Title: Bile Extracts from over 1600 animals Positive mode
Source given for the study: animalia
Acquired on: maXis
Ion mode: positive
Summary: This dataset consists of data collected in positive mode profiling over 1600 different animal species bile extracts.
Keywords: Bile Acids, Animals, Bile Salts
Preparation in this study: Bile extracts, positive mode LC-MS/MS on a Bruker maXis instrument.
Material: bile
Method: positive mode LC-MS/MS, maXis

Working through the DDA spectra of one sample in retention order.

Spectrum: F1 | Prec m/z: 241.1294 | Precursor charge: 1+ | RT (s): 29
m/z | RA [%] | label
96.068 | 34.4 | 
97.077 | 17.7 | C5H9N2+
109.076 | 100.0 | C6H9N2+
124.086 | 13.3 | C6H10N3+
126.103 | 31.8 | C6H12N3+
153.067 | 45.9 | C7H9N2O2+
170.093 | 50.9 | C7H12N3O2+
180.114 | 16.4 | C9H14N3O+
239.082 | 10.2 | 
241.131 | 33.6 | C10H17N4O3+ precursor
Result: Formula C10H16N4O3, ion [M+H]+. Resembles Anserine (Cn1cncc1CC(NC(=O)CCN)C(=O)O) but not peak for peak; possibly an isomer.

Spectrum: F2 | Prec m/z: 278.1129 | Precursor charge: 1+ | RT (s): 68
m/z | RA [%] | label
136.049 | 5.8 | C6H6N3O+
149.023 | 100.0 | C8H5O3+
167.032 | 5.8 | 
205.100 | 6.6 | 
205.120 | 5.6 | 
217.075 | 6.6 | 
232.062 | 6.3 | C12H10NO4+
232.108 | 91.3 | C12H14N3O2+
233.116 | 13.6 | 
234.112 | 6.5 | 
Result: Best ion formula, uncertain: C13H16N3O4+.

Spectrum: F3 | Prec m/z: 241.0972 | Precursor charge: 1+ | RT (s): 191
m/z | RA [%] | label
150.095 | 10.0 | 
152.071 | 9.7 | C8H10NO2+
178.085 | 26.3 | 
181.076 | 97.7 | C12H9N2+
182.080 | 18.8 | 
195.093 | 68.4 | C13H11N2+
196.095 | 19.0 | 
223.085 | 100.0 | C14H11N2O+
224.089 | 30.8 | 
241.100 | 13.0 | 
Result: Ion C14H13N2O2+, likely [M+H]+ of C14H12N2O2; structure open.
Candidates for C14H12N2O2 [M+H]+, with the chance of each: O=C(O)CCc1nccc2c1[nH]c1ccccc12: 0.34; not listed: 0.66
